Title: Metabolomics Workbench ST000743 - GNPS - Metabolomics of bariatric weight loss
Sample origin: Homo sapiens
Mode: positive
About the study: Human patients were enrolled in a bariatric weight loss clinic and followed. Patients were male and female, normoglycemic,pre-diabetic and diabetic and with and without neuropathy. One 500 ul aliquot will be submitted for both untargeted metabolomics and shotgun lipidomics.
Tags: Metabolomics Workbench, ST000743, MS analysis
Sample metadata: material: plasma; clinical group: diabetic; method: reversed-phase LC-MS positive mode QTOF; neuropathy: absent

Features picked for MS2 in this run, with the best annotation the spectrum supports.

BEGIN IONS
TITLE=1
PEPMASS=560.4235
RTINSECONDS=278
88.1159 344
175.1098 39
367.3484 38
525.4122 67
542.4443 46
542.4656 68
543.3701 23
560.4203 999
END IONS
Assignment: Unknown.

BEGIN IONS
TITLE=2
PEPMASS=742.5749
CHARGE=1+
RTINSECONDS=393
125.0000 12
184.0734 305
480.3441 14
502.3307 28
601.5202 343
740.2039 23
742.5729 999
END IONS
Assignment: Level 3: PC O-34:3 | C42H80NO7P | [M+H]+.

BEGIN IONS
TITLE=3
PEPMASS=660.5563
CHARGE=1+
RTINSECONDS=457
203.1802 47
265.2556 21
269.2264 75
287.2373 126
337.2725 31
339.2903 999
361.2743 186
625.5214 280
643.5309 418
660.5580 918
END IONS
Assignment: [M+NH4]+ of DG 18:1_20:4, C41H70O5 (rule-based lipid annotation).

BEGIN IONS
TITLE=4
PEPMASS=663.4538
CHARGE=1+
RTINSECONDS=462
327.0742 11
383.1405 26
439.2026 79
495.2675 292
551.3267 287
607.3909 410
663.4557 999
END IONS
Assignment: Neutral formula C42H63O4P ([M+H]+); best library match Tris(2,4-di-tert-butylphenyl)phosphate, SMILES CC(C)(C)c1ccc(OP(=O)(Oc2ccc(C(C)(C)C)cc2C(C)(C)C)Oc2ccc(C(C)(C)C)cc2C(C)(C)C)c(C(C)(C)C)c1. Belongs to Organic acids and derivatives / Organic phosphoric acids and derivatives.

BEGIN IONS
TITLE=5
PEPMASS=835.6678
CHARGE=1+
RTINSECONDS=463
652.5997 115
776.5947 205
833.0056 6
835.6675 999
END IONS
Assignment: [M+Na]+ of SM 42:2;O2, C47H93N2O6P. (p = 0.99)

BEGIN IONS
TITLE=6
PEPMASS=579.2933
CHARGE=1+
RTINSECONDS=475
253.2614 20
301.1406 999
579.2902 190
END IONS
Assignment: Ion formula C32H44NaO8+; adduct and structure open. (p = 0.93)

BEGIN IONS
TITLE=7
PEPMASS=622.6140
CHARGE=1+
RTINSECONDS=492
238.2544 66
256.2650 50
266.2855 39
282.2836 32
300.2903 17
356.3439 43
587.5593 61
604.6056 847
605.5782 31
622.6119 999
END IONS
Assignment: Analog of Cer 40:0;O2; mass difference -2.0157, -H2. Ion C40H80NO3+, neutral C40H79NO3. The link is tentative.

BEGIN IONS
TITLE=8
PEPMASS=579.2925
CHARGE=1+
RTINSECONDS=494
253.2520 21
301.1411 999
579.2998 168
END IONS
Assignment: Ion formula C32H44NaO8+; adduct and structure open. (p = 0.94)

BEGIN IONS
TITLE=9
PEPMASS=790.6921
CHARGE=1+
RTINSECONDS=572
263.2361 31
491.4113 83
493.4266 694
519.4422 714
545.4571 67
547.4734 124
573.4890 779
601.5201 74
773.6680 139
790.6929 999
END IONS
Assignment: triacylglycerol; TG 46:3; C49H88O6; [M+NH4]+. Sum composition; the individual chains are not resolved.

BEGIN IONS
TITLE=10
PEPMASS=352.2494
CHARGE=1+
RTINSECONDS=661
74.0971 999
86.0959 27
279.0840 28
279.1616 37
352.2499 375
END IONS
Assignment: Ion formula C20H34NO4+; adduct and structure open. (p = 0.97)
